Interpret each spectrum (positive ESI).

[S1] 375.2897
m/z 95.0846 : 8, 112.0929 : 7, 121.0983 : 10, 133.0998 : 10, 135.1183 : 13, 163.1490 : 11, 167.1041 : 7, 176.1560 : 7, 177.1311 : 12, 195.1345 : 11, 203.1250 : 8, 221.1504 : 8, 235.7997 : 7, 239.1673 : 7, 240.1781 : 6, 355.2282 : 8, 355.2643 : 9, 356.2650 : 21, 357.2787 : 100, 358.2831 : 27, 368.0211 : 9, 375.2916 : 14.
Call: Composition C24H39O3+; not identified further. Class: Steroids and steroid derivatives. Eluted at 266 s.
Annotated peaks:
- 375.2916 C24H39O3+ (precursor)
- 357.2787 C24H37O2+ loss of H2O
- 163.1490 C12H19+
- 95.0846 C7H11+

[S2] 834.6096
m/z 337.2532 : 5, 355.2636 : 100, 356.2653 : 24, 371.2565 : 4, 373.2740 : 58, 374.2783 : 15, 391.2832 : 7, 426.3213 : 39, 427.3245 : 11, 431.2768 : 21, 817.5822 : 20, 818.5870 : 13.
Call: Composition C48H84NO10+; not identified further. Class: Steroids and steroid derivatives. Eluted at 278 s.
Annotated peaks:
- 818.5870 C48H82O10+•
- 817.5822 C48H81O10+ loss of NH3
- 426.3213 C24H44NO5+
- 391.2832 C24H39O4+
- 373.2740 C24H37O3+
- 371.2565 C24H35O3+
- 355.2636 C24H35O2+
- 337.2532 C24H33O+

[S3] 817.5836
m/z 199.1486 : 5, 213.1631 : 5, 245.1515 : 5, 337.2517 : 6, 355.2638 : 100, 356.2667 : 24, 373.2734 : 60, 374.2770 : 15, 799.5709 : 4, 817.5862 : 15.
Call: Composition C48H81O10+; not identified further. Class: Steroids and steroid derivatives. Eluted at 278 s.
Annotated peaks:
- 817.5862 C48H81O10+ (precursor)
- 799.5709 C48H79O9+ loss of H2O
- 373.2734 C24H37O3+
- 355.2638 C24H35O2+
- 337.2517 C24H33O+
- 213.1631 C16H21+
- 199.1486 C15H19+

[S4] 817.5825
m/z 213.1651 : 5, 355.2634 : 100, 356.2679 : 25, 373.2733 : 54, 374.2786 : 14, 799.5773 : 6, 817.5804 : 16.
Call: Composition C48H81O10+; not identified further. Eluted at 278 s.
Annotated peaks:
- 373.2733 C24H37O3+
- 355.2634 C24H35O2+

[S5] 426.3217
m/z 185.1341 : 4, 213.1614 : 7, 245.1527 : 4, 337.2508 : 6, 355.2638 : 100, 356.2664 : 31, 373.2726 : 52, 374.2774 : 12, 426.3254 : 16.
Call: cholic acid, C24H40O5, [M+NH4]+, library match (level 2). SMILES CC(CCC(=O)O)C1CCC2C3C(O)CC4CC(O)CCC4(C)C3CC(O)C12C Regioisomers cannot be ruled out by MS2. May be an in-source fragment of S2. Eluted at 279 s.
Annotated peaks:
- 426.3254 C24H44NO5+ (precursor)
- 373.2726 C24H37O3+ loss of 2 H2O + NH3
- 355.2638 C24H35O2+ loss of H9NO3

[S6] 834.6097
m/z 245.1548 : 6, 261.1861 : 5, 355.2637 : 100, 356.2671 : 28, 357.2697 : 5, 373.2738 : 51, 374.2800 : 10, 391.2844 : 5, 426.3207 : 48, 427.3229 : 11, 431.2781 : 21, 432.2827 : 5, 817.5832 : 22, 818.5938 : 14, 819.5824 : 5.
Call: Composition C48H84NO10+; not identified further. Class: Steroids and steroid derivatives. Eluted at 279 s.
Annotated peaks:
- 817.5832 C48H81O10+ loss of NH3
- 431.2781 C26H39O5+
- 426.3207 C24H44NO5+
- 391.2844 C24H39O4+
- 373.2738 C24H37O3+
- 355.2637 C24H35O2+

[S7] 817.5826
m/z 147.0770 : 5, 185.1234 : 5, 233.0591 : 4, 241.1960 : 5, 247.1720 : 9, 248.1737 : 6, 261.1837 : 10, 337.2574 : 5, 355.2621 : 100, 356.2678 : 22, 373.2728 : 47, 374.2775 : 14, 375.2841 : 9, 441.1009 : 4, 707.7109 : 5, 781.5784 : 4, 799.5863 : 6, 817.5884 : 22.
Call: Composition C48H81O10+; not identified further. Class: Steroids and steroid derivatives. Eluted at 280 s.
Annotated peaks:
- 817.5884 C48H81O10+ (precursor)
- 373.2728 C24H37O3+
- 355.2621 C24H35O2+
- 337.2574 C17H37O6+
- 261.1837 C17H25O2+
- 233.0591 C16H9O2+
Candidates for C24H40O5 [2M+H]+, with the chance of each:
- cholic acid, CC(CCC(=O)O)C1CCC2C3C(O)CC4CC(O)CCC4(C)C3CC(O)C12C (30%)
- other (70%)

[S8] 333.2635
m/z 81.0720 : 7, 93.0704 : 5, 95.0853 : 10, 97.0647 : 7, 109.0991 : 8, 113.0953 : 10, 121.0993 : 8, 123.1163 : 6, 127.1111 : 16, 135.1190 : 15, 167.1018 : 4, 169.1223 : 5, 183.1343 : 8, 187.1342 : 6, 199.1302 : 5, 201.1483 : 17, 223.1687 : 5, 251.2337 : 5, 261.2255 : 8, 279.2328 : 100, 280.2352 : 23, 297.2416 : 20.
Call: C18H37O5+; most likely C18H36O5 as [M+H]+. No structure assigned. Class: Fatty Acyls. Eluted at 284 s.
Annotated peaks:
- 297.2416 C18H33O3+ loss of 2 H2O
- 279.2328 C18H31O2+ loss of 3 H2O
- 201.1483 C11H21O3+
- 169.1223 C10H17O2+
- 127.1111 C8H15O+
- 123.1163 C9H15+
- 113.0953 C7H13O+
- 97.0647 C6H9O+
- 95.0853 C7H11+
- 93.0704 C7H9+
Candidates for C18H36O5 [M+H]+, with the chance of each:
- 10,11,12-trihydroxyoctadecanoic acid, CCCCCCC(O)C(O)C(O)CCCCCCCCC(=O)O (9%)
- 9,11,12-trihydroxyoctadecanoic acid, CCCCCCC(O)C(O)CC(O)CCCCCCCC(=O)O (4%)
- 9,10,12-trihydroxyoctadecanoic acid, CCCCCCC(O)CC(O)C(O)CCCCCCCC(=O)O (4%)
- Isophloionolic acid, O=C(O)CCCCCCCC(O)C(O)CCCCCCCCO (3%)
- other (80%)

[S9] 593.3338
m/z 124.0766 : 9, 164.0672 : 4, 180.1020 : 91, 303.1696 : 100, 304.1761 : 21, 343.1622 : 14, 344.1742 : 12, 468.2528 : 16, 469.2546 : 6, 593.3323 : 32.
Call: C33H45N4O6+; most likely C33H44N4O6 as [M+H]+. No structure assigned. Class: Tetrapyrroles and derivatives. Eluted at 286 s.
Annotated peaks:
- 593.3323 C33H45N4O6+ (precursor)
- 468.2528 C31H34NO3+
- 344.1742 C22H22N3O+
- 343.1622 C14H23N4O6+
- 304.1761 C14H26NO6+
- 303.1696 C17H23N2O3+
- 180.1020 C10H14NO2+
- 164.0672 C4H10N3O4+
- 124.0766 C7H10NO+
Candidates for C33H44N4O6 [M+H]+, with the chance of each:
- Urobilinogen, CCC1=C(C)C(Cc2[nH]c(Cc3[nH]c(CC4NC(=O)C(C)=C4CC)c(C)c3CCC(=O)O)c(CCC(=O)O)c2C)NC1=O (47%)
- CCC1=C(C)C(Cc2[nH]c(Cc3[nH]c(CC4NC(=O)C(CC)=C4C)c(C)c3CCC(=O)O)c(CCC(=O)O)c2C)NC1=O (14%)
- other (39%)

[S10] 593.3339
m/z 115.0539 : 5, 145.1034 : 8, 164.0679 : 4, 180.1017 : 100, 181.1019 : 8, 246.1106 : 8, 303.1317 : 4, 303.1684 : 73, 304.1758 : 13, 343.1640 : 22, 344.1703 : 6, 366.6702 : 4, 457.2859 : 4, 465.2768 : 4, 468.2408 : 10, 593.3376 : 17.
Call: C33H45N4O6+; most likely C33H44N4O6 as [M+H]+. No structure assigned. Class: Tetrapyrroles and derivatives. Eluted at 287 s.
Annotated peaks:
- 593.3376 C33H45N4O6+ (precursor)
- 457.2859 C30H37N2O2+
- 343.1640 C19H23N2O4+
- 304.1758 C14H26NO6+
- 181.1019 C14H13+
- 180.1017 C10H14NO2+
- 115.0539 C9H7+
Candidates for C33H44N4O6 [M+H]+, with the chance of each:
- Urobilinogen, CCC1=C(C)C(Cc2[nH]c(Cc3[nH]c(CC4NC(=O)C(C)=C4CC)c(C)c3CCC(=O)O)c(CCC(=O)O)c2C)NC1=O (47%)
- CCC1=C(C)C(Cc2[nH]c(Cc3[nH]c(CC4NC(=O)C(CC)=C4C)c(C)c3CCC(=O)O)c(CCC(=O)O)c2C)NC1=O (14%)
- other (39%)

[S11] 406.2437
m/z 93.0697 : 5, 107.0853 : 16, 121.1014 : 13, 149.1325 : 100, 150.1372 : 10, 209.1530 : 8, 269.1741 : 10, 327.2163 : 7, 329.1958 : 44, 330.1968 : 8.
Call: C19H36NO8+; most likely C19H32O8 as [M+NH4]+. No structure assigned. Class: Carboxylic acids and derivatives. Eluted at 312 s.
Annotated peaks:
- 329.1958 C17H29O6+ loss of C2H7NO2
- 327.2163 C18H31O5+ loss of CH5NO3
- 269.1741 C15H25O4+
- 209.1530 C13H21O2+
- 149.1325 C11H17+
- 121.1014 C9H13+
- 107.0853 C8H11+
- 93.0697 C7H9+

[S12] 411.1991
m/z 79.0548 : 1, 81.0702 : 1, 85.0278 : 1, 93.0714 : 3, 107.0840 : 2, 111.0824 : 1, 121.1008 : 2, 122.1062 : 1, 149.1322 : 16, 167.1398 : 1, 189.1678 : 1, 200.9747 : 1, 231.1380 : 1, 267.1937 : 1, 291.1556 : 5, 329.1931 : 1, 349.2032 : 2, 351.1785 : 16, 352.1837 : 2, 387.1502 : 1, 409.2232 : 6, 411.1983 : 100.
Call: C19H32NaO8+; most likely C19H32O8 as [M+Na]+. No structure assigned. Class: Carboxylic acids and derivatives. Eluted at 313 s.
Annotated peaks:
- 411.1983 C19H32NaO8+ (precursor)
- 351.1785 C17H28NaO6+ loss of C2H4O2
- 329.1931 C15H30NaO6+ loss of C4H2O2
- 291.1556 C15H24NaO4+
- 267.1937 C14H28NaO3+
- 167.1398 C9H20NaO+
- 149.1322 C11H17+
- 121.1008 C9H13+
- 85.0278 C4H5O2+
- 81.0702 C6H9+
- 79.0548 C6H7+

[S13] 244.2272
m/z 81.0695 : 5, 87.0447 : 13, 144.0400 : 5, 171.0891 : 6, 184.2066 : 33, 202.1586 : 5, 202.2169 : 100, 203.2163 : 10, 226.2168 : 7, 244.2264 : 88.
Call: C14H30NO2+; most likely C14H29NO2 as [M+H]+. No structure assigned. Eluted at 314 s.
Annotated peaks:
- 244.2264 C14H30NO2+ (precursor)
- 226.2168 C14H28NO+ loss of H2O
- 202.2169 C12H28NO+ loss of C2H2O
- 184.2066 C12H26N+ loss of C2H4O2
- 87.0447 C4H7O2+
- 81.0695 C6H9+
Candidates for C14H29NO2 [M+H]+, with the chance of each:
- CCCCCCCCCCN(CCO)C(C)=O (in silico) (21%)
- other (79%)

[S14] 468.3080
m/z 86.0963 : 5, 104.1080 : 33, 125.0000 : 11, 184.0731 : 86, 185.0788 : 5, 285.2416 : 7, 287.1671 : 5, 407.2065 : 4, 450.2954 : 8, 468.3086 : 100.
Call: LPC 14:0, C22H46NO7P, [M+H]+; lysophosphatidylcholine by its class-specific fragments. Eluted at 316 s.
Annotated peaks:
- 468.3086 C22H47NO7P+ (precursor)
- 285.2416 C17H33O3+
- 184.0731 C5H15NO4P+
- 125.0000 C2H6O4P+
- 86.0963 C5H12N+

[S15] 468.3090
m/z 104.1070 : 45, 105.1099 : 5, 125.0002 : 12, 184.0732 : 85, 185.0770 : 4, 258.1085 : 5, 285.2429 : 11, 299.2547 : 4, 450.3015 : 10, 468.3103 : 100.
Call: Lipid: LPC 14:0 (C22H46NO7P, [M+H]+). The spectrum gives chain length, not branching or attachment site. Eluted at 317 s.
Annotated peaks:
- 468.3103 C22H47NO7P+ (precursor)
- 285.2429 C17H33O3+
- 184.0732 C5H15NO4P+
- 125.0002 C2H6O4P+
- 104.1070 C5H14NO+

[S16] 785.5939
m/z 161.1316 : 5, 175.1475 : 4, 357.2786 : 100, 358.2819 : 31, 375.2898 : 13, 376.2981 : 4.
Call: Composition C48H81O8+; not identified further. Class: Steroids and steroid derivatives. Eluted at 317 s.
Annotated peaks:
- 375.2898 C24H39O3+
- 357.2786 C24H37O2+
- 175.1475 C13H19+
- 161.1316 C12H17+
Candidates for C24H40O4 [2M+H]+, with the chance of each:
- ChenoDeoxyCholic acid, CC(CCC(=O)O)C1CCC2C3C(O)CC4CC(O)CCC4(C)C3CCC12C (30%)
- Hyodeoxycholic acid, CC(CCC(=O)O)C1CCC2C3CC(O)C4CC(O)CCC4(C)C3CCC12C (6%)
- other (64%)

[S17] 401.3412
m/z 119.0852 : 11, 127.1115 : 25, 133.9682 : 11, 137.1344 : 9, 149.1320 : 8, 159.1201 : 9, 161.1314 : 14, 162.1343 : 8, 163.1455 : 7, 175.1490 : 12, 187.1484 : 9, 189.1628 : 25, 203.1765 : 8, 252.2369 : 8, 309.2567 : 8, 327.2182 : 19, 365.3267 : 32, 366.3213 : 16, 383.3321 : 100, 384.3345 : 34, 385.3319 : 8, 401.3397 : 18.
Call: Composition C27H45O2+; not identified further. Eluted at 322 s.
Annotated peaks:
- 401.3397 C27H45O2+ (precursor)
- 383.3321 C27H43O+ loss of H2O
- 189.1628 C14H21+
- 187.1484 C14H19+
- 175.1490 C13H19+
- 149.1320 C11H17+
- 127.1115 C8H15O+
- 119.0852 C9H11+
Candidates, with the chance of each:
- alfacalcidol, C=C1C(=CC=C2CCCC3(C)C2CCC3C(C)CCCC(C)C)CC(O)CC1O as [M+H]+ (30%)
- 7alpha,25-dihydroxycholesterol, CC(CCCC(C)(C)O)C1CCC2C3C(O)C=C4CC(O)CCC4(C)C3CCC12C as [M+H-H2O]+ (14%)
- 3beta-hydroxy-5-cholesten-26-al, CC(C=O)CCCC(C)C1CCC2C3CC=C4CC(O)CCC4(C)C3CCC12C as [M+H]+ (8%)
- 25-epoxycholesterol, CC(CCC1OC1(C)C)C1CCC2C3CC=C4CC(O)CCC4(C)C3CCC12C as [M+H]+ (6%)
- other (42%)

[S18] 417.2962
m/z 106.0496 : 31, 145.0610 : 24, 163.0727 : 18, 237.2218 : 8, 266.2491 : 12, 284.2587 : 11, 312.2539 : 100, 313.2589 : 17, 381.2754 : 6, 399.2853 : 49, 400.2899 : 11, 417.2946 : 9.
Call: C21H41N2O6+; most likely C21H40N2O6 as [M+H]+. No structure assigned. Class: Carboxylic acids and derivatives. Eluted at 334 s.
Annotated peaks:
- 417.2946 C21H41N2O6+ (precursor)
- 399.2853 C21H39N2O5+ loss of H2O
- 381.2754 C21H37N2O4+ loss of 2 H2O
- 312.2539 C18H34NO3+
- 284.2587 C17H34NO2+
- 237.2218 C16H29O+
- 145.0610 C5H9N2O3+
- 106.0496 C3H8NO3+
Candidates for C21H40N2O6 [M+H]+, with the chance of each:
- CCCCCCCCCCCCCC(O)CC(=O)NCC(=O)NC(CO)C(=O)O (in silico) (20%)
- CC(C)CCCCCCCCCCC(O)CC(=O)NCC(=O)NC(CO)C(=O)O (in silico) (4%)
- other (76%)

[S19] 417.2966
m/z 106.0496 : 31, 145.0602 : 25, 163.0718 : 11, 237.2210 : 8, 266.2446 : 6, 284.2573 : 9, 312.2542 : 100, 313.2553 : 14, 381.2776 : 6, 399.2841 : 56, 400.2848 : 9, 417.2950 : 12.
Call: C21H41N2O6+; most likely C21H40N2O6 as [M+H]+. No structure assigned. Class: Carboxylic acids and derivatives. Eluted at 335 s.
Annotated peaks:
- 417.2950 C21H41N2O6+ (precursor)
- 399.2841 C21H39N2O5+ loss of H2O
- 312.2542 C18H34NO3+
- 284.2573 C17H34NO2+
- 237.2210 C16H29O+
- 163.0718 C5H11N2O4+
- 145.0602 C5H9N2O3+
- 106.0496 C3H8NO3+
Candidates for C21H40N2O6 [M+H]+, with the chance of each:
- CCCCCCCCCCCCCC(O)CC(=O)NCC(=O)NC(CO)C(=O)O (in silico) (20%)
- CC(C)CCCCCCCCCCC(O)CC(=O)NCC(=O)NC(CO)C(=O)O (in silico) (4%)
- other (76%)

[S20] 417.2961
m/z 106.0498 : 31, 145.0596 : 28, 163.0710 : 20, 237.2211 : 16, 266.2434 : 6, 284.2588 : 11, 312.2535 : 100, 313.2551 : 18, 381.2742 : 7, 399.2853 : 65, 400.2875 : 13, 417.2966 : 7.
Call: C21H41N2O6+; most likely C21H40N2O6 as [M+H]+. No structure assigned. Class: Carboxylic acids and derivatives. Eluted at 337 s.
Annotated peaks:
- 417.2966 C21H41N2O6+ (precursor)
- 399.2853 C21H39N2O5+ loss of H2O
- 381.2742 C21H37N2O4+ loss of 2 H2O
- 312.2535 C18H34NO3+
- 284.2588 C17H34NO2+
- 237.2211 C16H29O+
- 163.0710 C5H11N2O4+
- 106.0498 C3H8NO3+
Candidates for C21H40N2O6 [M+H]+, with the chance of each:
- CCCCCCCCCCCCCC(O)CC(=O)NCC(=O)NC(CO)C(=O)O (in silico) (20%)
- CC(C)CCCCCCCCCCC(O)CC(=O)NCC(=O)NC(CO)C(=O)O (in silico) (4%)
- other (76%)

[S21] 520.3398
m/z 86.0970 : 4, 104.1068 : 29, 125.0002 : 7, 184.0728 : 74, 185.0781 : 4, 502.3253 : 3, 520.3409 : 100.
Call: Fragments are those of a lysophosphatidylcholine. Mass fits LPC 18:2, C26H50NO7P, as [M+H]+. The chain is known only by its carbons and double bonds. Eluted at 338 s.
Annotated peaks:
- 520.3409 C26H51NO7P+ (precursor)
- 184.0728 C5H15NO4P+
- 125.0002 C2H6O4P+
- 104.1068 C5H14NO+
- 86.0970 C5H12N+

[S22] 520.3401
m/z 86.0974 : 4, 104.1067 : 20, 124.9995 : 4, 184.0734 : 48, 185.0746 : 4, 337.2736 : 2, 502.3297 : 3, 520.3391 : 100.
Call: Fragments are those of a lysophosphatidylcholine. Mass fits LPC 18:2, C26H50NO7P, as [M+H]+. Double-bond position and branching are not determined. Eluted at 339 s.
Annotated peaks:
- 520.3391 C26H51NO7P+ (precursor)
- 502.3297 C26H49NO6P+ loss of H2O
- 337.2736 C21H37O3+
- 184.0734 C5H15NO4P+
- 124.9995 C2H6O4P+
- 104.1067 C5H14NO+
- 86.0974 C5H12N+

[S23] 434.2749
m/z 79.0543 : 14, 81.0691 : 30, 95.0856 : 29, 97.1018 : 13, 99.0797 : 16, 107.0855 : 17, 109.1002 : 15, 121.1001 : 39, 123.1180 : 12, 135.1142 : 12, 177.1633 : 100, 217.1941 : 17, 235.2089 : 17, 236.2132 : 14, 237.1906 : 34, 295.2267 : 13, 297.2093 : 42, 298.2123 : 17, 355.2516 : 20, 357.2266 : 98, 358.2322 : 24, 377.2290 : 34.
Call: Composition C21H40NO8+; not identified further. Class: Carboxylic acids and derivatives. Eluted at 339 s.
Annotated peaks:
- 357.2266 C19H33O6+ loss of C2H7NO2
- 297.2093 C20H27NO+•
- 295.2267 C18H31O3+
- 217.1941 C16H25+
- 177.1633 C13H21+
- 109.1002 C8H13+
- 107.0855 C8H11+
- 99.0797 C6H11O+
- 97.1018 C7H13+
- 95.0856 C7H11+
- 81.0691 C6H9+
- 79.0543 C6H7+

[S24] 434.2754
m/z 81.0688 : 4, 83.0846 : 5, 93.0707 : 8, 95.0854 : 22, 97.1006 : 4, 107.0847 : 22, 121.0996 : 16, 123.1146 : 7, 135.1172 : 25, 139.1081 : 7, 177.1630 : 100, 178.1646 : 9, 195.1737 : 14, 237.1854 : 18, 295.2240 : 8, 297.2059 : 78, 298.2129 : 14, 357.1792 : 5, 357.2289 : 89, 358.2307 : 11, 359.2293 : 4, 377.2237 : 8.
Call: C21H40NO8+; most likely C21H36O8 as [M+NH4]+. No structure assigned. Eluted at 341 s.
Annotated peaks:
- 297.2059 C17H29O4+
- 237.1854 C15H25O2+
- 195.1737 C13H23O+
- 177.1630 C13H21+
- 135.1172 C10H15+
- 107.0847 C8H11+
- 97.1006 C7H13+
- 95.0854 C7H11+
- 93.0707 C7H9+
- 83.0846 C6H11+
- 81.0688 C6H9+
Candidates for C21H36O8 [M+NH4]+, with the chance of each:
- [7-acetyloxy-4,4-bis(3-acetyloxypropyl)heptyl] acetate, CC(=O)OCCCC(CCCOC(C)=O)(CCCOC(C)=O)CCCOC(C)=O (8%)
- [(2S,3S,4R)-2,3,4-triacetyloxytridecyl] acetate, CCCCCCCCCC(OC(C)=O)C(OC(C)=O)C(COC(C)=O)OC(C)=O (5%)
- other (87%)

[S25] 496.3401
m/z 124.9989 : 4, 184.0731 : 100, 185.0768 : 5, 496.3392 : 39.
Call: Composition C24H51NO7P+; not identified further. Eluted at 344 s.
Annotated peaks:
- 496.3392 C24H51NO7P+ (precursor)
- 184.0731 C5H15NO4P+
- 124.9989 C2H6O4P+

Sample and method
Organism or sample type: Homo sapiens
Acquired on: maXis impact HD
Study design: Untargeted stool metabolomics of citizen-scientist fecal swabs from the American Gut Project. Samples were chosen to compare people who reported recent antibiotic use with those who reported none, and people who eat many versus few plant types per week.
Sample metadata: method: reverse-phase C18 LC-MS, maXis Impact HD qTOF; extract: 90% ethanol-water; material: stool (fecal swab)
Title: American Gut Phase 1 - Metabolomics
Accession: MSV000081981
